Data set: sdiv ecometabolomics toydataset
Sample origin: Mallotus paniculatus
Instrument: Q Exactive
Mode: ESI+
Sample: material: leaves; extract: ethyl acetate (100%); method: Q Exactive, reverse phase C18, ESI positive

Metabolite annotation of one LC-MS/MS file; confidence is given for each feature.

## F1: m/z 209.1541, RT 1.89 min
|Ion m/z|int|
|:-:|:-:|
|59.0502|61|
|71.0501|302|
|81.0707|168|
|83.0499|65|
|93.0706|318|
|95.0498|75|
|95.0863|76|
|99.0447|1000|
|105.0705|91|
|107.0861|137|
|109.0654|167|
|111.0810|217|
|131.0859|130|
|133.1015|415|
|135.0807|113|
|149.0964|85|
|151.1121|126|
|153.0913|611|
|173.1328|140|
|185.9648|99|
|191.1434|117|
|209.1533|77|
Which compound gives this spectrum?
Ion formula C13H21O2+; adduct and structure open.
Fragment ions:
209.1533: C13H21O2+ precursor
191.1434: C13H19O+
173.1328: C13H17+
153.0913: C9H13O2+
151.1121: C10H15O+
149.0964: C10H13O+
135.0807: C9H11O+
133.1015: C10H13+
131.0859: C10H11+
111.0810: C7H11O+
109.0654: C7H9O+
107.0861: C8H11+
105.0705: C8H9+
99.0447: C5H7O2+
95.0863: C7H11+
95.0498: C6H7O+
93.0706: C7H9+
83.0499: C5H7O+
81.0707: C6H9+
71.0501: C4H7O+
59.0502: C3H7O+

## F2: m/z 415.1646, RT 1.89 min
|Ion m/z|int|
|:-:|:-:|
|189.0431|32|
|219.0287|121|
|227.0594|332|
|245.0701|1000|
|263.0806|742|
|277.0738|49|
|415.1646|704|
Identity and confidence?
No annotation.

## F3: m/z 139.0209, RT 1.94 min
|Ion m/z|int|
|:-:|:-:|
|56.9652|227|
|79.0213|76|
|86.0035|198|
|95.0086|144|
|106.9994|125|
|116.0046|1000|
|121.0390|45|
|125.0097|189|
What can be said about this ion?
No annotation.

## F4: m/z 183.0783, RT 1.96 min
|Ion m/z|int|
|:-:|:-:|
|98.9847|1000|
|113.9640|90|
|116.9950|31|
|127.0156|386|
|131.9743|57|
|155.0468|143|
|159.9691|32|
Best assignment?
[M+H]+ of C6H15O4P: Triethyl phosphate, CCOP(=O)(OCC)OCC. Likely class: Organic phosphoric acids and derivatives.
Fragment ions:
155.0468: C4H12O4P+
127.0156: C2H8O4P+
98.9847: H4O4P+
Possible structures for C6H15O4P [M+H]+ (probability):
Triethyl phosphate, CCOP(=O)(OCC)OCC, p=0.97
other, p=0.03

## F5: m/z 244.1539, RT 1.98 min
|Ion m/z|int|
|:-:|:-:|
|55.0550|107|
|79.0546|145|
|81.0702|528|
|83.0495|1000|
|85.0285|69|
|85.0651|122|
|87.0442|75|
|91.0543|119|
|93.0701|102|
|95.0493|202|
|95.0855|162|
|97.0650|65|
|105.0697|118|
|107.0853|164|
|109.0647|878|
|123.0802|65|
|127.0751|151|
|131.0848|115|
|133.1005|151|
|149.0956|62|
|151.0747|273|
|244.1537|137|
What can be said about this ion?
Likely formula C12H18O4 ([M+NH4]+, ion C12H22NO4+).
Fragment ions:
244.1537: C12H22NO4+ precursor
149.0956: C10H13O+
127.0751: C7H11O2+
123.0802: C8H11O+
109.0647: C7H9O+
107.0853: C8H11+
105.0697: C8H9+
97.0650: C6H9O+
95.0855: C7H11+
95.0493: C6H7O+
93.0701: C7H9+
91.0543: C7H7+
87.0442: C4H7O2+
85.0651: C5H9O+
85.0285: C4H5O2+
83.0495: C5H7O+
81.0702: C6H9+
79.0546: C6H7+
55.0550: C4H7+

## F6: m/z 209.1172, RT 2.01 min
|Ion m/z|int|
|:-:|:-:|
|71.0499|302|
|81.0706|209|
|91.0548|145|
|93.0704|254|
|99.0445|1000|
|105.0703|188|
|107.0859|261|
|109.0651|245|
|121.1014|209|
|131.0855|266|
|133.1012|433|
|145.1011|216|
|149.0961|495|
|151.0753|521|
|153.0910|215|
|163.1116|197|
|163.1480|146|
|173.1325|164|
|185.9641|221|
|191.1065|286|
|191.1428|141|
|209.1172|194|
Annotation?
Ion formula C12H17O3+; adduct and structure open.
Fragment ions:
209.1172: C12H17O3+ precursor
191.1065: C12H15O2+
163.1116: C11H15O+
153.0910: C9H13O2+
151.0753: C9H11O2+
149.0961: C10H13O+
145.1011: C11H13+
133.1012: C10H13+
131.0855: C10H11+
121.1014: C9H13+
109.0651: C7H9O+
107.0859: C8H11+
105.0703: C8H9+
99.0445: C5H7O2+
93.0704: C7H9+
91.0548: C7H7+
81.0706: C6H9+
71.0499: C4H7O+

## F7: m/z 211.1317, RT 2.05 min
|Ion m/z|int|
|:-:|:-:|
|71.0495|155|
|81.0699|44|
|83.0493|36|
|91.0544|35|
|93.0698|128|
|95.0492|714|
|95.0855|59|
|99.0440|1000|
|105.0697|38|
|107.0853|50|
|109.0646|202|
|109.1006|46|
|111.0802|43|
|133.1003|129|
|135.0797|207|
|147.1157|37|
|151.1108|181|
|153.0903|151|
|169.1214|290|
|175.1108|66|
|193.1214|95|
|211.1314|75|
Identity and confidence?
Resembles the [M+H-H2O]+ spectrum of 4-[(1S,2R,4S)-1,2,4-trihydroxy-2,6,6-trimethylcyclohexyl]but-3-en-2-one (CC(=O)C=CC1(O)C(C)(C)CC(O)CC1(C)O, m/z 225.1485); the precursor differs by -CH2. Ion formula C12H19O3+. The link is tentative.
Fragment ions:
211.1314: C12H19O3+ precursor
109.1006: C8H13+
109.0646: C7H9O+
107.0853: C8H11+
105.0697: C8H9+
99.0440: C5H7O2+
95.0855: C7H11+
95.0492: C6H7O+
93.0698: C7H9+
91.0544: C7H7+
83.0493: C5H7O+
81.0699: C6H9+
71.0495: C4H7O+

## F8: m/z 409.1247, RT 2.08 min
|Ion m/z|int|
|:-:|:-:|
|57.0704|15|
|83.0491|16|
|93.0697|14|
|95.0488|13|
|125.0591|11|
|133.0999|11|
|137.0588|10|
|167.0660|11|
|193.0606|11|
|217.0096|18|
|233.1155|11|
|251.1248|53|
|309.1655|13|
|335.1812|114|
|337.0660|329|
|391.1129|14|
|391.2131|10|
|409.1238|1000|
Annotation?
Unassigned.

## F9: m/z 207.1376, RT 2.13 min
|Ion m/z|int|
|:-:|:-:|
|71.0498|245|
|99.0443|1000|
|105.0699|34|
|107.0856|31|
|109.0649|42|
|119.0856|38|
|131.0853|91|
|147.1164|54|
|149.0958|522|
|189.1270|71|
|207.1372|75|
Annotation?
Ion formula C13H19O2+; adduct and structure open.
Fragment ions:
207.1372: C13H19O2+ precursor
189.1270: C13H17O+
149.0958: C10H13O+
147.1164: C11H15+
131.0853: C10H11+
109.0649: C7H9O+
99.0443: C5H7O2+
71.0498: C4H7O+

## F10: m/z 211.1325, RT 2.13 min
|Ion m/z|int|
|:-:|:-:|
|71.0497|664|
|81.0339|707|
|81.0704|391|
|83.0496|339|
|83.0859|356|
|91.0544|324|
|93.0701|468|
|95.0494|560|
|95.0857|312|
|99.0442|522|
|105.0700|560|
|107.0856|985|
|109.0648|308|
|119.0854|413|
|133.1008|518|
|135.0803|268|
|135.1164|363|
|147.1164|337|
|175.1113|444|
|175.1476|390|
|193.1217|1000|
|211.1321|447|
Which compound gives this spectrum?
Ion formula C12H19O3+; adduct and structure open.
Fragment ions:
211.1321: C12H19O3+ precursor
193.1217: C12H17O2+
175.1113: C12H15O+
147.1164: C11H15+
135.1164: C10H15+
135.0803: C9H11O+
133.1008: C10H13+
119.0854: C9H11+
109.0648: C7H9O+
107.0856: C8H11+
105.0700: C8H9+
99.0442: C5H7O2+
95.0857: C7H11+
95.0494: C6H7O+
93.0701: C7H9+
91.0544: C7H7+
83.0859: C6H11+
83.0496: C5H7O+
81.0704: C6H9+
81.0339: C5H5O+
71.0497: C4H7O+

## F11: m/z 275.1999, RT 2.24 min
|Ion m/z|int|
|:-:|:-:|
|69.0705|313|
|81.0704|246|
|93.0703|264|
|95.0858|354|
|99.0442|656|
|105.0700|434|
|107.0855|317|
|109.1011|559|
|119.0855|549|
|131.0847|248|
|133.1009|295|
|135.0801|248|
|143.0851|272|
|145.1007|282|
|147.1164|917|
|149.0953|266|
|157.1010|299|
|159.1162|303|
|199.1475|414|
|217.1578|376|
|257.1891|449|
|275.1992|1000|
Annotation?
Unknown.

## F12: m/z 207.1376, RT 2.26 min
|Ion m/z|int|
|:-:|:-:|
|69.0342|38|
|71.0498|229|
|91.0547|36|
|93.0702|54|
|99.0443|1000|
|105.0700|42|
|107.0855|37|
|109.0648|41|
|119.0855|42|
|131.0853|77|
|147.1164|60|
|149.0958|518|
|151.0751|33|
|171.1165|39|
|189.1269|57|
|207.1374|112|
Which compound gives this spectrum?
Ion formula C13H19O2+; adduct and structure open.
Fragment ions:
207.1374: C13H19O2+ precursor
189.1269: C13H17O+
149.0958: C10H13O+
147.1164: C11H15+
131.0853: C10H11+
119.0855: C9H11+
109.0648: C7H9O+
105.0700: C8H9+
99.0443: C5H7O2+
93.0702: C7H9+
71.0498: C4H7O+

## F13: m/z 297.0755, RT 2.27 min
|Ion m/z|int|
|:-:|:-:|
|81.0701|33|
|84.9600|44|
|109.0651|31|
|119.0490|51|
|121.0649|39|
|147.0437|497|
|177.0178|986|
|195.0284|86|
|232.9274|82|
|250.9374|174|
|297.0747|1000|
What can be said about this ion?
Likely formula C17H12O5 ([M+H]+, ion C17H13O5+).
Fragment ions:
297.0747: C17H13O5+ precursor
195.0284: C9H7O5+
177.0178: C9H5O4+
147.0437: C9H7O2+
119.0490: C8H7O+
Possible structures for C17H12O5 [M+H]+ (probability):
O=C1CC(c2ccc(O)cc2)Oc2cc3occc3c(O)c21, p=0.14
O=C1CC(c2ccc(O)cc2)Oc2c1cc(O)c1occc21 (in silico), p=0.04
other, p=0.82

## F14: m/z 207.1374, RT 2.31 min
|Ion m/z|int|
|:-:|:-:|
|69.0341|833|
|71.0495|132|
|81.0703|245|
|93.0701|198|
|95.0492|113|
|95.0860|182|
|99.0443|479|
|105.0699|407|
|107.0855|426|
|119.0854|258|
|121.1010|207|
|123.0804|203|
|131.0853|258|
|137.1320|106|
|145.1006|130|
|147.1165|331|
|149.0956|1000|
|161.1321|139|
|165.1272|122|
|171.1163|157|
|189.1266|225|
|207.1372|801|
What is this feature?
Ion formula C13H19O2+; adduct and structure open.
Fragment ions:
207.1372: C13H19O2+ precursor
171.1163: C13H15+
165.1272: C11H17O+
161.1321: C12H17+
149.0956: C10H13O+
147.1165: C11H15+
137.1320: C10H17+
131.0853: C10H11+
123.0804: C8H11O+
121.1010: C9H13+
119.0854: C9H11+
107.0855: C8H11+
105.0699: C8H9+
99.0443: C5H7O2+
95.0860: C7H11+
95.0492: C6H7O+
93.0701: C7H9+
81.0703: C6H9+
71.0495: C4H7O+
69.0341: C4H5O+

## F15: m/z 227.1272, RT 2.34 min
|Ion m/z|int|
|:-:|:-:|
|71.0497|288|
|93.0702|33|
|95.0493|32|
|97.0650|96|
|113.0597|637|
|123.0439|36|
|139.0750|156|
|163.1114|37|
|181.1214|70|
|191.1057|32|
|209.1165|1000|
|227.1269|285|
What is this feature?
Ion formula C12H19O4+; adduct and structure open.
Fragment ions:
227.1269: C12H19O4+ precursor
209.1165: C12H17O3+
139.0750: C8H11O2+
113.0597: C6H9O2+
97.0650: C6H9O+
71.0497: C4H7O+

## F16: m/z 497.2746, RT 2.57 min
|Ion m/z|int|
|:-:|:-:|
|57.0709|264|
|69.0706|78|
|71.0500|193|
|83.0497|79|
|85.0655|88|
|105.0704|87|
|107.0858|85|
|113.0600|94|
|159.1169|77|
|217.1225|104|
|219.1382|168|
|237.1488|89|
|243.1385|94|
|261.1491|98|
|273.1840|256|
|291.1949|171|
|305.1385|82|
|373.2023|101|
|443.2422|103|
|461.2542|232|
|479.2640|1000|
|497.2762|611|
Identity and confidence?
Ion formula C26H41O9+; adduct and structure open.
Fragment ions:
497.2762: C26H41O9+ precursor
479.2640: C26H39O8+
461.2542: C26H37O7+
443.2422: C26H35O6+
305.1385: C17H21O5+
291.1949: C18H27O3+
273.1840: C18H25O2+
261.1491: C16H21O3+
243.1385: C16H19O2+
237.1488: C14H21O3+
219.1382: C14H19O2+
217.1225: C14H17O2+
159.1169: C12H15+
113.0600: C6H9O2+
107.0858: C8H11+
105.0704: C8H9+
85.0655: C5H9O+
83.0497: C5H7O+
71.0500: C4H7O+
69.0706: C5H9+
57.0709: C4H9+

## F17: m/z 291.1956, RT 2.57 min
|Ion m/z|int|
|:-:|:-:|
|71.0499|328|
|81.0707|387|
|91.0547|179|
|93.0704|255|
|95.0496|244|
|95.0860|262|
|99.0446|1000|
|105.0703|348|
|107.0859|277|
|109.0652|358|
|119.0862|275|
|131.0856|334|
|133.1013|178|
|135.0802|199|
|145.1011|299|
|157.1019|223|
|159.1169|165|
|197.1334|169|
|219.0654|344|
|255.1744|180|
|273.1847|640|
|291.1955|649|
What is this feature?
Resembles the [M+H]+ spectrum of nandrolone (CC12CCC3C4=C(CCC3C1CCC2O)CC(=O)CC4, m/z 275.2006); the precursor differs by +O. That gives C18H26O3 ([M+H]+). The link is tentative. Possibly an in-source product of F16.
Fragment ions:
291.1955: C18H27O3+ precursor
273.1847: C18H25O2+
255.1744: C18H23O+
197.1334: C15H17+
159.1169: C12H15+
157.1019: C12H13+
145.1011: C11H13+
135.0802: C9H11O+
133.1013: C10H13+
131.0856: C10H11+
119.0862: C9H11+
109.0652: C7H9O+
107.0859: C8H11+
105.0703: C8H9+
99.0446: C5H7O2+
95.0860: C7H11+
95.0496: C6H7O+
93.0704: C7H9+
91.0547: C7H7+
81.0707: C6H9+
71.0499: C4H7O+

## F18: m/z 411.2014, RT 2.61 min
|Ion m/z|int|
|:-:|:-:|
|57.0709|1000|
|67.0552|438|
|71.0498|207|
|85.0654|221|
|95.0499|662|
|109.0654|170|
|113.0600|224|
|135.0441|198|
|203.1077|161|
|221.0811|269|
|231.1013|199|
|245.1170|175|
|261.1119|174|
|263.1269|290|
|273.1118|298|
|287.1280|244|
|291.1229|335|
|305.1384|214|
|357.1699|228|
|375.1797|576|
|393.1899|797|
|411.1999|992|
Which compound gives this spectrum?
Likely formula C21H30O8 ([M+H]+, ion C21H31O8+).
Fragment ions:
411.1999: C21H31O8+ precursor
393.1899: C21H29O7+
375.1797: C21H27O6+
357.1699: C21H25O5+
305.1384: C17H21O5+
291.1229: C16H19O5+
263.1269: C15H19O4+
261.1119: C15H17O4+
245.1170: C15H17O3+
231.1013: C14H15O3+
221.0811: C12H13O4+
203.1077: C13H15O2+
135.0441: C8H7O2+
113.0600: C6H9O2+
109.0654: C7H9O+
95.0499: C6H7O+
85.0654: C5H9O+
71.0498: C4H7O+
67.0552: C5H7+
57.0709: C4H9+

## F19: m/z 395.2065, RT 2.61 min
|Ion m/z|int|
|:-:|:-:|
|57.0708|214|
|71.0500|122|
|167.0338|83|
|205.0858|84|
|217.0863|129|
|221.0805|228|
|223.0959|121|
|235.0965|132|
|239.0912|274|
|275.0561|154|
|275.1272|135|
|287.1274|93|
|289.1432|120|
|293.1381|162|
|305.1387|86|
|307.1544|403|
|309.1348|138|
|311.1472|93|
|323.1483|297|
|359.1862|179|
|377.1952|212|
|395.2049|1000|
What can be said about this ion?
Ion formula C21H31O7+; adduct and structure open.
Fragment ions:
395.2049: C21H31O7+ precursor
377.1952: C21H29O6+
359.1862: C21H27O5+
323.1483: C17H23O6+
309.1348: C16H21O6+
307.1544: C17H23O5+
305.1387: C17H21O5+
293.1381: C16H21O5+
289.1432: C17H21O4+
275.1272: C16H19O4+
239.0912: C12H15O5+
235.0965: C13H15O4+
223.0959: C12H15O4+
221.0805: C12H13O4+
217.0863: C13H13O3+
205.0858: C12H13O3+
167.0338: C8H7O4+
71.0500: C4H7O+
57.0708: C4H9+

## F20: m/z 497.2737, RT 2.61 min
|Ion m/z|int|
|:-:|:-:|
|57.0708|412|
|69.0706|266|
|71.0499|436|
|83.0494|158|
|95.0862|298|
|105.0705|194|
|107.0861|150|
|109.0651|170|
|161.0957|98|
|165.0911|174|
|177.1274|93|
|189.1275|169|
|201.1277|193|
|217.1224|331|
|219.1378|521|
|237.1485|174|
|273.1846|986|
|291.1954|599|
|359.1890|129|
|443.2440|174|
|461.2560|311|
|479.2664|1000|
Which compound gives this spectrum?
Ion formula C26H41O9+; adduct and structure open.
Fragment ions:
479.2664: C26H39O8+
461.2560: C26H37O7+
443.2440: C26H35O6+
291.1954: C18H27O3+
273.1846: C18H25O2+
237.1485: C14H21O3+
219.1378: C14H19O2+
217.1224: C14H17O2+
201.1277: C14H17O+
189.1275: C13H17O+
177.1274: C12H17O+
165.0911: C10H13O2+
161.0957: C11H13O+
109.0651: C7H9O+
107.0861: C8H11+
105.0705: C8H9+
95.0862: C7H11+
83.0494: C5H7O+
71.0499: C4H7O+
69.0706: C5H9+
57.0708: C4H9+

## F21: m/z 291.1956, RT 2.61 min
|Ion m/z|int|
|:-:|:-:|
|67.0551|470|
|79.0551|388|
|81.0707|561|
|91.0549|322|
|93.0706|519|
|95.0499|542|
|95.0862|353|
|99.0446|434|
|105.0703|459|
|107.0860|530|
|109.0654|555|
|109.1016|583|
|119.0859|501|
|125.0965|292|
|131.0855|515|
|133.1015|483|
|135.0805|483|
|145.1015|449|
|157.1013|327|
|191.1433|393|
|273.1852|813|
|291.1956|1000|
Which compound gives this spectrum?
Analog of nandrolone (CC12CCC3C4=C(CCC3C1CCC2O)CC(=O)CC4); mass difference +15.9949, +O. That gives C18H26O3 ([M+H]+). The link is tentative. May be an in-source fragment of F16.
Fragment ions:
291.1956: C18H27O3+ precursor
273.1852: C18H25O2+
191.1433: C13H19O+
157.1013: C12H13+
145.1015: C11H13+
135.0805: C9H11O+
133.1015: C10H13+
131.0855: C10H11+
125.0965: C8H13O+
119.0859: C9H11+
109.1016: C8H13+
109.0654: C7H9O+
107.0860: C8H11+
105.0703: C8H9+
99.0446: C5H7O2+
95.0862: C7H11+
95.0499: C6H7O+
93.0706: C7H9+
91.0549: C7H7+
81.0707: C6H9+
79.0551: C6H7+
67.0551: C5H7+

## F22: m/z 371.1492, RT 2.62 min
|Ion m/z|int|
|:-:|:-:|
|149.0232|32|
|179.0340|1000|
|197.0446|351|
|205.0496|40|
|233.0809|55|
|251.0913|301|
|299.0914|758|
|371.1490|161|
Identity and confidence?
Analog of isoxanthohumol (COc1cc(O)c(CC=C(C)C)c2c1C(=O)CC(c1ccc(O)cc1)O2); mass difference +15.9949, +O. Ion C21H23O6+, neutral C21H22O6. Suggests an extra oxygen (hydroxylated or oxidized form). The link is tentative.
Fragment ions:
371.1490: C21H23O6+ precursor
299.0914: C17H15O5+
251.0913: C13H15O5+
197.0446: C9H9O5+
179.0340: C9H7O4+
149.0232: C8H5O3+

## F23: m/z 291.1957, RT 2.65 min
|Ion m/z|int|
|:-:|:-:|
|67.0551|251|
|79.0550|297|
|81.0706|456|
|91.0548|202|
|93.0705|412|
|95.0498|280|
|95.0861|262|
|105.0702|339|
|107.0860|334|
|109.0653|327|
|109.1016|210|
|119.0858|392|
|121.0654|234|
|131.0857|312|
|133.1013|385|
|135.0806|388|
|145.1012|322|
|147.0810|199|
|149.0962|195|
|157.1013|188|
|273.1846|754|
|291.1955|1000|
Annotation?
Ion formula C18H27O3+; adduct and structure open. May be an in-source fragment of F20.
Fragment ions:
291.1955: C18H27O3+ precursor
273.1846: C18H25O2+
157.1013: C12H13+
149.0962: C10H13O+
147.0810: C10H11O+
145.1012: C11H13+
135.0806: C9H11O+
133.1013: C10H13+
131.0857: C10H11+
121.0654: C8H9O+
119.0858: C9H11+
109.1016: C8H13+
109.0653: C7H9O+
107.0860: C8H11+
105.0702: C8H9+
95.0861: C7H11+
95.0498: C6H7O+
93.0705: C7H9+
91.0548: C7H7+
81.0706: C6H9+
79.0550: C6H7+
67.0551: C5H7+

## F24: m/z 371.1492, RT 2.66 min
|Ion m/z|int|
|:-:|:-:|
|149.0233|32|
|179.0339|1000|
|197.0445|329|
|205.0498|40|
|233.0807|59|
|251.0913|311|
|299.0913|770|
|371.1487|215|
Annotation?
Level 3: related to the [M+H]+ ion of isoxanthohumol, COc1cc(O)c(CC=C(C)C)c2c1C(=O)CC(c1ccc(O)cc1)O2, with +O (+15.9949 Da). So [M+H]+ of C21H22O6. Reads as an extra oxygen (hydroxylated or oxidized form). The scaffold is a hypothesis.
Fragment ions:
371.1487: C21H23O6+ precursor
299.0913: C17H15O5+
251.0913: C13H15O5+
197.0445: C9H9O5+
179.0339: C9H7O4+
149.0233: C8H5O3+

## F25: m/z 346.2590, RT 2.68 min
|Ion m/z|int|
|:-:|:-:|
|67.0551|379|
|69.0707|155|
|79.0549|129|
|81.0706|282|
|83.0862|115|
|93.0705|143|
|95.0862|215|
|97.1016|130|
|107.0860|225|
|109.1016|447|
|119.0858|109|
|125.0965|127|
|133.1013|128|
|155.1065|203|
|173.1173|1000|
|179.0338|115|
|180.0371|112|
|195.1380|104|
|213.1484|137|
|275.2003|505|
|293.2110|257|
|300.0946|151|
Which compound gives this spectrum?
Likely formula C18H32O5 ([M+NH4]+, ion C18H36NO5+). Likely class: Fatty Acyls.
Fragment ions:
293.2110: C18H29O3+
275.2003: C18H27O2+
213.1484: C12H21O3+
173.1173: C9H17O3+
155.1065: C9H15O2+
133.1013: C10H13+
125.0965: C8H13O+
119.0858: C9H11+
109.1016: C8H13+
107.0860: C8H11+
97.1016: C7H13+
95.0862: C7H11+
93.0705: C7H9+
83.0862: C6H11+
81.0706: C6H9+
79.0549: C6H7+
69.0707: C5H9+
67.0551: C5H7+
